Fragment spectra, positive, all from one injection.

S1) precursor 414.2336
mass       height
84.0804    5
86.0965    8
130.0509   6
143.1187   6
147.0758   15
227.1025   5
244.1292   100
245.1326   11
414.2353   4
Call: Ion C18H32N5O6+, likely [M+H]+ of C18H31N5O6; structure open. Class: Polypeptides. Eluted at 0.9 min.
Peak assignments: m/z 414.2353 C18H32N5O6+ precursor; m/z 244.1292 C10H18N3O4+; m/z 227.1025 C10H15N2O4+; m/z 147.0758 C5H11N2O3+; m/z 143.1187 C7H15N2O+; m/z 86.0965 C5H12N+; m/z 84.0804 C5H10N+
Structure candidates for C18H31N5O6 [M+H]+, most likely first: CCC(C)C(NC(=O)CN)C(=O)N1CCCC1C(=O)NC(CCC(N)=O)C(=O)O (in silico), p=11%; CC(C)CC(NC(=O)CN)C(=O)N1CCCC1C(=O)NC(CCC(N)=O)C(=O)O (in silico), p=5%; something else, p=84%

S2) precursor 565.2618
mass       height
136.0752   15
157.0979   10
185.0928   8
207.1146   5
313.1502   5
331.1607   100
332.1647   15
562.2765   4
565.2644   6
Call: Ion C25H37N6O9+, likely [M+H]+ of C25H36N6O9; structure open. Class: Polypeptides. Eluted at 1.0 min.
Peak assignments: m/z 565.2644 C25H37N6O9+ precursor; m/z 331.1607 C13H23N4O6+; m/z 185.0928 C8H13N2O3+; m/z 157.0979 C7H13N2O2+; m/z 136.0752 C8H10NO+
Structure candidates for C25H36N6O9 [M+H]+, most likely first: CC(N)C(=O)NC(Cc1ccc(O)cc1)C(=O)N1CCCC1C(=O)NC(CO)C(=O)NCC(=O)NC(C)C(=O)O (in silico), p=10%; CC(NC(=O)CNC(=O)C(CO)NC(=O)C1CCCN1C(=O)C(C)NC(=O)C(N)Cc1ccc(O)cc1)C(=O)O (in silico), p=3%; something else, p=87%

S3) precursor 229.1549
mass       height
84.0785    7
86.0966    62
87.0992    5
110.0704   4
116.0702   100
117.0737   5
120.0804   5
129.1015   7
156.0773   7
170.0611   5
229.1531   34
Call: Ion C11H21N2O3+, likely [M+H]+ of C11H20N2O3; structure open. Class: Carboxylic acids and derivatives. Eluted at 1.0 min.
Peak assignments: m/z 229.1531 C11H21N2O3+ precursor; m/z 116.0702 C5H10NO2+; m/z 86.0966 C5H12N+
Structure candidates for C11H20N2O3 [M+H]+, most likely first: H-Ile-Pro-OH, CCC(C)C(N)C(=O)N1CCCC1C(=O)O, p=18%; Leucylproline, CC(C)CC(N)C(=O)N1CCCC1C(=O)O, p=14%; something else, p=68%

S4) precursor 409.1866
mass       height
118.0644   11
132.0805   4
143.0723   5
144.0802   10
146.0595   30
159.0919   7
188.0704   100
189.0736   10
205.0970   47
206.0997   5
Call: Composition C22H25N4O4+; not identified further. Class: Indoles and derivatives. Eluted at 0.8 min.
Peak assignments: m/z 205.0970 C11H13N2O2+; m/z 188.0704 C11H10NO2+; m/z 159.0919 C10H11N2+; m/z 146.0595 C9H8NO+; m/z 144.0802 C10H10N+; m/z 132.0805 C9H10N+; m/z 118.0644 C8H8N+
Structure candidates for C11H12N2O2 [2M+H]+, most likely first: Tryptophan, NC(Cc1c[nH]c2ccccc12)C(=O)O, p=30%; something else, p=70%

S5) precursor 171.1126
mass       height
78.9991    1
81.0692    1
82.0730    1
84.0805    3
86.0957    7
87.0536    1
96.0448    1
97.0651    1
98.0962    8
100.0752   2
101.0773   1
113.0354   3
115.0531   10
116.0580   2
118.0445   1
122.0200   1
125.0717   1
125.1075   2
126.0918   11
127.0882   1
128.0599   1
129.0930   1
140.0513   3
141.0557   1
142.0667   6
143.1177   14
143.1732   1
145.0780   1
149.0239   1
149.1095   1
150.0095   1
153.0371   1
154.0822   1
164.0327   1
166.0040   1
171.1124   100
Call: Ion C8H15N2O2+, likely [M+H]+ of C8H14N2O2; structure open. Class: Carboxylic acids and derivatives. Eluted at 0.9 min.
Peak assignments: m/z 171.1124 C8H15N2O2+ precursor; m/z 143.1177 C7H15N2O+ (loss of CO); m/z 126.0918 C7H12NO+ (loss of CH3NO); m/z 125.1075 C7H13N2+ (loss of CH2O2); m/z 125.0717 C6H9N2O+ (loss of C2H6O); m/z 113.0354 C4H5N2O2+ (loss of C4H10); m/z 100.0752 C5H10NO+ (loss of C3H5NO); m/z 98.0962 C6H12N+ (loss of C2H3NO2); m/z 97.0651 C6H9O+ (loss of C2H6N2O); m/z 96.0448 C5H6NO+ (loss of C3H9NO); m/z 86.0957 C5H12N+ (loss of C3H3NO2); m/z 84.0805 C5H10N+ (loss of C3H5NO2); m/z 81.0692 C6H9+ (loss of C2H6N2O2)
Structure candidates for C8H14N2O2 [M+H]+, most likely first: 3-(2-methylpropyl)piperazine-2,5-dione, CC(C)CC1NC(=O)CNC1=O, p=27%; CCC(C)C1NC(=O)CNC1=O, p=10%; 2-methyl-5-propan-2-yl-2,5-dihydropyrazine-3,6-diol, CC1N=C(O)C(C(C)C)N=C1O, p=7%; something else, p=56%

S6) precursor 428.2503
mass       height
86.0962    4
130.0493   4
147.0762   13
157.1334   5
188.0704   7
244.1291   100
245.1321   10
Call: Ion C19H34N5O6+, likely [M+H]+ of C19H33N5O6; structure open. Class: Polypeptides. Eluted at 0.8 min.
Peak assignments: m/z 244.1291 C10H18N3O4+; m/z 188.0704 C11H10NO2+; m/z 157.1334 C8H17N2O+; m/z 147.0762 C5H11N2O3+; m/z 130.0493 C5H8NO3+; m/z 86.0962 C5H12N+
Structure candidates for C19H33N5O6 [M+H]+, most likely first: CC(C)CC(NC(=O)C(C)N)C(=O)N1CCCC1C(=O)NC(CCC(N)=O)C(=O)O (in silico), p=13%; CCC(C)C(NC(=O)C(C)N)C(=O)N1CCCC1C(=O)NC(CCC(N)=O)C(=O)O (in silico), p=8%; something else, p=79%

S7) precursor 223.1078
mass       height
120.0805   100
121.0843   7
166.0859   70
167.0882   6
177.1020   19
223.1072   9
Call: Putatively Glycyl-L-phenylalanine (C11H14N2O3, [M+H]+): NCC(=O)NC(Cc1ccccc1)C(=O)O No standard was run, so an isomer is possible. Belongs to Organic acids and derivatives > Carboxylic acids and derivatives. Eluted at 0.7 min.
Peak assignments: m/z 223.1072 C11H15N2O3+ precursor; m/z 177.1020 C10H13N2O+ (loss of CH2O2); m/z 166.0859 C9H12NO2+ (loss of C2H3NO)

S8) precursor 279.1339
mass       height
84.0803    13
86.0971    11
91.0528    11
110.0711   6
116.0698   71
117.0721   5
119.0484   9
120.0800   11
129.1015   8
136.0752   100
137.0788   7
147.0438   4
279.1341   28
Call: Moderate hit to tyrosyl-proline, NC(Cc1ccc(O)cc1)C(=O)N1CCCC1C(=O)O; C14H18N2O4 as [M+H]+. The formula is firmer than the structure. Belongs to Carboxylic acids and derivatives. Eluted at 0.7 min.
Peak assignments: m/z 279.1341 C14H19N2O4+ precursor; m/z 147.0438 C9H7O2+; m/z 136.0752 C8H10NO+; m/z 119.0484 C8H7O+; m/z 116.0698 C5H10NO2+; m/z 91.0528 C7H7+; m/z 86.0971 C5H12N+; m/z 84.0803 C5H10N+

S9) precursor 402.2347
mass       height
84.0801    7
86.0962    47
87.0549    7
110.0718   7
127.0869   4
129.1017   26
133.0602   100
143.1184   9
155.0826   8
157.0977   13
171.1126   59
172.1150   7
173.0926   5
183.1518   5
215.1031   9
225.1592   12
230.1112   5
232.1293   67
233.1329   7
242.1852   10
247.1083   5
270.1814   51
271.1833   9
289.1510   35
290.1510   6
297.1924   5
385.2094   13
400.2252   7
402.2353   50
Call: Ion C17H32N5O6+, likely [M+H]+ of C17H31N5O6; structure open. Class: Polypeptides. Eluted at 0.9 min.
Peak assignments: m/z 402.2353 C17H32N5O6+ precursor; m/z 385.2094 C17H29N4O6+ (loss of NH3); m/z 297.1924 C14H25N4O3+; m/z 290.1510 C15H20N3O3+; m/z 289.1510 C11H21N4O5+; m/z 270.1814 C13H24N3O3+; m/z 242.1852 C12H24N3O2+; m/z 232.1293 C9H18N3O4+; m/z 225.1592 C12H21N2O2+; m/z 215.1031 C9H15N2O4+; m/z 173.0926 C7H13N2O3+; m/z 171.1126 C8H15N2O2+; m/z 157.0977 C7H13N2O2+; m/z 143.1184 C7H15N2O+; m/z 133.0602 C4H9N2O3+; m/z 127.0869 C6H11N2O+; m/z 110.0718 C5H8N3+; m/z 87.0549 C3H7N2O+; m/z 86.0962 C5H12N+; m/z 84.0801 C5H10N+
Structure candidates for C17H31N5O6 [M+H]+, most likely first: CCC(C)C(N)C(=O)NCC(=O)NC(C(=O)NC(CC(N)=O)C(=O)O)C(C)C (in silico), p=7%; CC(C)CC(N)C(=O)NCC(=O)NC(C(=O)NC(CC(N)=O)C(=O)O)C(C)C (in silico), p=5%; something else, p=88%

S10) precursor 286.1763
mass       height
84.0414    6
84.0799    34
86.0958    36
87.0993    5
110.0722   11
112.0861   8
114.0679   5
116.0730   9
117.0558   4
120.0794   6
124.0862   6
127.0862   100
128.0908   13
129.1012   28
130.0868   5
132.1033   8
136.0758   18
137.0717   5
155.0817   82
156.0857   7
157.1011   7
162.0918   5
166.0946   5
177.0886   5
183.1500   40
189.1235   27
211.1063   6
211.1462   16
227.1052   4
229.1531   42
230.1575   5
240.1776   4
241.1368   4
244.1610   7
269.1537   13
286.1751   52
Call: Ion C13H24N3O4+, likely [M+H]+ of C13H23N3O4; structure open. Class: Polypeptides. Eluted at 1.1 min.
Peak assignments: m/z 286.1751 C13H24N3O4+ precursor; m/z 229.1531 C11H21N2O3+ (loss of C2H3NO); m/z 211.1063 C10H15N2O3+ (loss of C3H9NO); m/z 189.1235 C8H17N2O3+ (loss of C5H7NO); m/z 183.1500 C10H19N2O+; m/z 162.0918 C10H12NO+; m/z 157.1011 C12H13+; m/z 155.0817 C7H11N2O2+; m/z 137.0717 C7H9N2O+; m/z 136.0758 C8H10NO+; m/z 130.0868 C6H12NO2+; m/z 127.0862 C6H11N2O+; m/z 124.0862 C6H10N3+; m/z 112.0861 C5H10N3+; m/z 86.0958 C5H12N+; m/z 84.0799 C5H10N+
Structure candidates for C13H23N3O4 [M+H]+, most likely first: Gly-Pro-Leu, CC(C)CC(NC(=O)C1CCCN1C(=O)CN)C(=O)O, p=23%; Gly-Pro-Ile, CCC(C)C(NC(=O)C1CCCN1C(=O)CN)C(=O)O, p=22%; something else, p=55%

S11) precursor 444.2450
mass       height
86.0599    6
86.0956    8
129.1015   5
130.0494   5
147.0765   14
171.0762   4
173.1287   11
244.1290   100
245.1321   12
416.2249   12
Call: Ion C19H34N5O7+, likely [M+H]+ of C19H33N5O7; structure open. Eluted at 0.8 min.
Peak assignments: m/z 416.2249 C18H32N4O7+•; m/z 244.1290 C10H18N3O4+; m/z 173.1287 C8H17N2O2+; m/z 171.0762 C7H11N2O3+; m/z 147.0765 C5H11N2O3+; m/z 130.0494 C5H8NO3+; m/z 86.0956 C5H12N+; m/z 86.0599 C4H8NO+
Structure candidates for C19H33N5O7 [M+H]+, most likely first: CCC(C)C(NC(=O)C(N)CO)C(=O)N1CCCC1C(=O)NC(CCC(N)=O)C(=O)O (in silico), p=13%; CC(C)CC(NC(=O)C(N)CO)C(=O)N1CCCC1C(=O)NC(CCC(N)=O)C(=O)O (in silico), p=6%; something else, p=81%

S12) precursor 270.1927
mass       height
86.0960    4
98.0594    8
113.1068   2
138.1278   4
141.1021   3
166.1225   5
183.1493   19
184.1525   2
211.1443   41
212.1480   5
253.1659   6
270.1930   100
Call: Ion C12H24N5O2+, likely [M+H]+ of C12H23N5O2; structure open. Class: Carboxylic acids and derivatives. Eluted at 0.6 min.
Peak assignments: m/z 270.1930 C12H24N5O2+ precursor; m/z 253.1659 C12H21N4O2+ (loss of NH3); m/z 211.1443 C11H19N2O2+ (loss of CH5N3); m/z 183.1493 C10H19N2O+ (loss of C2H5N3O); m/z 166.1225 C10H16NO+; m/z 141.1021 C7H13N2O+; m/z 138.1278 C9H16N+; m/z 113.1068 C6H13N2+; m/z 98.0594 C5H8NO+; m/z 86.0960 C5H12N+
Structure candidates for C12H23N5O2 [M+H]+, most likely first: cyclo(L-Leu-Arg), CC(C)CC1NC(=O)C(CCCNC(=N)N)NC1=O, p=44%; CCC(C)C1NC(=O)C(CCCNC(=N)N)NC1=O (in silico), p=7%; something else, p=49%

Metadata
Organism listed for the study: Homo sapiens
Instrument: maXis
Study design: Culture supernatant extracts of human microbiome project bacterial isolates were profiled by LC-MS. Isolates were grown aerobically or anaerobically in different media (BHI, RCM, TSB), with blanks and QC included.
Strain: Escherichia coli MS 198-1
Medium: reinforced clostridial medium
Extract: SPE, 100% methanol elution
Setting: aerobic
Material: culture supernatant
Method: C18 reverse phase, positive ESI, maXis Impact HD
Study: HMP cultures full set
Repository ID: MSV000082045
